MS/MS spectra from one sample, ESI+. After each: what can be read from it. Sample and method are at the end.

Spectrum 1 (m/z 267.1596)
m/z = 115.039, abundance = 100.0, assignment = C5H7O3+;
m/z = 135.080, abundance = 83.7;
m/z = 177.091, abundance = 72.9, assignment = C11H13O2+;
m/z = 175.112, abundance = 61.0, assignment = C12H15O+;
m/z = 217.122, abundance = 53.5, assignment = C14H17O2+;
m/z = 157.101, abundance = 51.7, assignment = C12H13+;
m/z = 249.149, abundance = 48.7, assignment = C15H21O3+;
m/z = 153.091, abundance = 43.8, assignment = C9H13O2+;
m/z = 171.117, abundance = 41.0, assignment = C13H15+;
m/z = 235.133, abundance = 40.6, assignment = C14H19O3+;
m/z = 189.127, abundance = 39.1, assignment = C13H17O+;
m/z = 185.117, abundance = 37.8, assignment = C10H17O3+;
m/z = 93.070, abundance = 37.1, assignment = C7H9+;
m/z = 107.086, abundance = 34.7, assignment = C8H11+;
m/z = 99.044, abundance = 32.9, assignment = C5H7O2+;
m/z = 231.138, abundance = 31.8, assignment = C15H19O2+;
m/z = 131.086, abundance = 29.4, assignment = C10H11+;
m/z = 267.159, abundance = 28.7, assignment = precursor;
m/z = 119.086, abundance = 26.9, assignment = C9H11+;
m/z = 133.101, abundance = 24.3;
m/z = 159.081, abundance = 22.5;
m/z = 199.112, abundance = 22.1, assignment = C14H15O+
Call: Ion formula C15H23O4+; adduct and structure open. Confidence 1.00. Observed at 7.2 min.

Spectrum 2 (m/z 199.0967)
m/z = 97.065, abundance = 100.0, assignment = C6H9O+;
m/z = 139.075, abundance = 99.4, assignment = C8H11O2+;
m/z = 125.060, abundance = 47.3;
m/z = 129.091, abundance = 42.3, assignment = C7H13O2+;
m/z = 111.080, abundance = 18.7, assignment = C7H11O+;
m/z = 155.070, abundance = 10.8, assignment = C8H11O3+;
m/z = 121.101, abundance = 10.8;
m/z = 123.044, abundance = 6.1, assignment = C7H7O2+;
m/z = 93.070, abundance = 6.0, assignment = C7H9+;
m/z = 107.086, abundance = 5.6, assignment = C8H11+;
m/z = 121.065, abundance = 4.0;
m/z = 167.070, abundance = 3.9;
m/z = 199.096, abundance = 3.8, assignment = precursor;
m/z = 123.080, abundance = 3.6;
m/z = 139.111, abundance = 3.0;
m/z = 127.075, abundance = 2.6;
m/z = 181.086, abundance = 2.6;
m/z = 79.054, abundance = 2.2;
m/z = 149.096, abundance = 2.2;
m/z = 143.107, abundance = 2.1;
m/z = 95.049, abundance = 2.0
Call: Ion formula C10H15O4+; adduct and structure open. Confidence 1.00. Observed at 7.2 min.

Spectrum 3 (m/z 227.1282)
m/z = 183.102, abundance = 100.0, assignment = C10H15O3+;
m/z = 123.080, abundance = 54.4;
m/z = 151.075, abundance = 47.0, assignment = C9H11O2+;
m/z = 149.096, abundance = 33.3;
m/z = 177.091, abundance = 19.3, assignment = C11H13O2+;
m/z = 121.101, abundance = 18.8;
m/z = 169.086, abundance = 17.1, assignment = C9H13O3+;
m/z = 95.086, abundance = 16.6, assignment = C7H11+;
m/z = 109.065, abundance = 14.3, assignment = C7H9O+;
m/z = 111.080, abundance = 11.4, assignment = C7H11O+;
m/z = 155.107, abundance = 10.2, assignment = C9H15O2+;
m/z = 107.086, abundance = 10.1, assignment = C8H11+;
m/z = 135.080, abundance = 9.8;
m/z = 85.065, abundance = 8.6, assignment = C5H9O+;
m/z = 167.107, abundance = 8.1, assignment = C10H15O2+;
m/z = 113.060, abundance = 7.9, assignment = C6H9O2+;
m/z = 209.154, abundance = 7.4;
m/z = 93.070, abundance = 7.3, assignment = C7H9+;
m/z = 191.107, abundance = 6.9, assignment = C12H15O2+;
m/z = 131.086, abundance = 6.8, assignment = C10H11+;
m/z = 163.112, abundance = 6.4, assignment = C11H15O+;
m/z = 227.127, abundance = 5.9, assignment = precursor
Call: Ion formula C12H19O4+; adduct and structure open. Confidence 0.99. Observed at 7.2 min.

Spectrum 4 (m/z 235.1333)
m/z = 235.133, abundance = 100.0, assignment = precursor;
m/z = 177.091, abundance = 84.0, assignment = C11H13O2+;
m/z = 175.112, abundance = 66.4, assignment = C12H15O+;
m/z = 157.101, abundance = 54.9, assignment = C12H13+;
m/z = 131.086, abundance = 54.2, assignment = C10H11+;
m/z = 217.123, abundance = 51.9, assignment = C14H17O2+;
m/z = 189.128, abundance = 34.0, assignment = C13H17O+;
m/z = 135.081, abundance = 31.8;
m/z = 175.076, abundance = 30.2, assignment = C11H11O2+;
m/z = 159.081, abundance = 29.7, assignment = C11H11O+;
m/z = 133.101, abundance = 29.6;
m/z = 171.117, abundance = 28.9, assignment = C13H15+;
m/z = 161.096, abundance = 27.5, assignment = C11H13O+;
m/z = 119.086, abundance = 24.2, assignment = C9H11+;
m/z = 105.070, abundance = 23.9, assignment = C8H9+;
m/z = 107.086, abundance = 21.3, assignment = C8H11+;
m/z = 147.117, abundance = 20.0, assignment = C11H15+;
m/z = 147.081, abundance = 19.7, assignment = C10H11O+;
m/z = 93.070, abundance = 19.0, assignment = C7H9+;
m/z = 199.112, abundance = 17.2, assignment = C14H15O+;
m/z = 117.070, abundance = 17.1, assignment = C9H9+;
m/z = 143.086, abundance = 15.9, assignment = C11H11+
Call: Ion formula C14H19O3+; adduct and structure open. Confidence 1.00. Possibly an in-source product of scan 1. Observed at 7.2 min.

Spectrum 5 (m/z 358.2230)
m/z = 241.144, abundance = 100.0, assignment = C13H21O4+;
m/z = 223.133, abundance = 21.7, assignment = C13H19O3+;
m/z = 205.122, abundance = 17.3;
m/z = 341.196, abundance = 12.7, assignment = C18H29O6+;
m/z = 101.060, abundance = 8.0, assignment = C5H9O2+;
m/z = 97.065, abundance = 6.5, assignment = C6H9O+;
m/z = 195.138, abundance = 6.4, assignment = C12H19O2+;
m/z = 177.128, abundance = 5.4, assignment = C12H17O+;
m/z = 111.081, abundance = 5.3, assignment = C7H11O+;
m/z = 99.044, abundance = 5.3, assignment = C5H7O2+;
m/z = 163.112, abundance = 5.2, assignment = C11H15O+;
m/z = 127.075, abundance = 5.0, assignment = C7H11O2+;
m/z = 323.185, abundance = 4.7, assignment = C18H27O5+;
m/z = 259.154, abundance = 4.7, assignment = C13H23O5+;
m/z = 187.112, abundance = 4.5, assignment = C13H15O+;
m/z = 145.101, abundance = 4.3;
m/z = 159.117, abundance = 4.2, assignment = C12H15+;
m/z = 107.086, abundance = 4.0;
m/z = 167.107, abundance = 3.8;
m/z = 123.117, abundance = 3.8;
m/z = 291.159, abundance = 3.7;
m/z = 195.102, abundance = 3.6
Call: C18H32NO6+; most likely C18H28O6 as [M+NH4]+. No structure assigned. Confidence 0.98. Observed at 7.3 min.

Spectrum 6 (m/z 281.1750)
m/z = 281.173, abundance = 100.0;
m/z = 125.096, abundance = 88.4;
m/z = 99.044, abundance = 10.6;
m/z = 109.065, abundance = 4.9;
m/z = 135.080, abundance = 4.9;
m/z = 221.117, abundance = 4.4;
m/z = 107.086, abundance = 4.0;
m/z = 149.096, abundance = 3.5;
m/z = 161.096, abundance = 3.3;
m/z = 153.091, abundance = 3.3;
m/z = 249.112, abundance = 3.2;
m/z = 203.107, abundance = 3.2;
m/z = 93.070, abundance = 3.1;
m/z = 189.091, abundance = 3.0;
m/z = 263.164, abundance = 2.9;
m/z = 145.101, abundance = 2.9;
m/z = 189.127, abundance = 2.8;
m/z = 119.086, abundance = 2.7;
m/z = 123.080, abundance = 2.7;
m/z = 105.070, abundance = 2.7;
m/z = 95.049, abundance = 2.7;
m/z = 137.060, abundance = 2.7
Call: No confident match or formula. Observed at 7.2 min.

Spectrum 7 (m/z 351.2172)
m/z = 99.044, abundance = 100.0, assignment = C5H7O2+;
m/z = 183.102, abundance = 81.4, assignment = C10H15O3+;
m/z = 333.206, abundance = 79.2, assignment = C20H29O4+;
m/z = 351.216, abundance = 60.9, assignment = precursor;
m/z = 293.175, abundance = 55.0, assignment = C17H25O4+;
m/z = 209.117, abundance = 51.0, assignment = C12H17O3+;
m/z = 315.195, abundance = 49.0, assignment = C20H27O3+;
m/z = 135.080, abundance = 48.3;
m/z = 149.096, abundance = 47.1;
m/z = 107.086, abundance = 44.1, assignment = C8H11+;
m/z = 189.127, abundance = 43.4, assignment = C13H17O+;
m/z = 109.065, abundance = 40.6, assignment = C7H9O+;
m/z = 125.096, abundance = 38.7, assignment = C8H13O+;
m/z = 167.107, abundance = 36.2, assignment = C10H15O2+;
m/z = 165.091, abundance = 36.1;
m/z = 123.080, abundance = 35.3;
m/z = 195.102, abundance = 34.4, assignment = C11H15O3+;
m/z = 125.060, abundance = 34.1;
m/z = 93.070, abundance = 33.0, assignment = C7H9+;
m/z = 139.075, abundance = 31.1, assignment = C8H11O2+;
m/z = 153.091, abundance = 30.4, assignment = C9H13O2+;
m/z = 171.117, abundance = 30.2, assignment = C13H15+
Call: Ion formula C20H31O5+; adduct and structure open. Confidence 1.00. Observed at 7.2 min.

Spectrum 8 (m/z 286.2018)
m/z = 251.164, abundance = 100.0, assignment = C15H23O3+;
m/z = 269.175, abundance = 94.1, assignment = C15H25O4+;
m/z = 219.102, abundance = 90.6;
m/z = 233.154, abundance = 74.4, assignment = C15H21O2+;
m/z = 191.107, abundance = 58.8, assignment = C12H15O2+;
m/z = 101.060, abundance = 45.6, assignment = C5H9O2+;
m/z = 197.133, abundance = 40.0, assignment = C15H17+;
m/z = 109.065, abundance = 34.9, assignment = C7H9O+;
m/z = 107.086, abundance = 34.3, assignment = C8H11+;
m/z = 215.143, abundance = 34.0, assignment = C15H19O+;
m/z = 129.055, abundance = 33.8, assignment = C6H9O3+;
m/z = 237.112, abundance = 28.7;
m/z = 123.117, abundance = 28.6, assignment = C9H15+;
m/z = 141.055, abundance = 24.1, assignment = C7H9O3+;
m/z = 177.091, abundance = 21.7;
m/z = 269.139, abundance = 20.8;
m/z = 173.133, abundance = 20.3, assignment = C13H17+;
m/z = 251.128, abundance = 19.5;
m/z = 173.096, abundance = 17.4, assignment = C12H13O+;
m/z = 105.070, abundance = 15.8, assignment = C8H9+;
m/z = 127.075, abundance = 15.4, assignment = C7H11O2+;
m/z = 175.112, abundance = 13.0, assignment = C12H15O+
Call: C15H28NO4+; most likely C15H24O4 as [M+NH4]+. No structure assigned. Confidence 0.93. Observed at 7.2 min.

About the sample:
Source given for the study: environmental samples
MS platform: Q Exactive
Preparation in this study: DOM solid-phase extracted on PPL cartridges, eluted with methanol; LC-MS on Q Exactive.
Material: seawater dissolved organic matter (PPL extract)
Setting: water depth 150 m
Extract: PPL solid-phase extraction, methanol
Study: DOM - Patagonia Fjord
Repository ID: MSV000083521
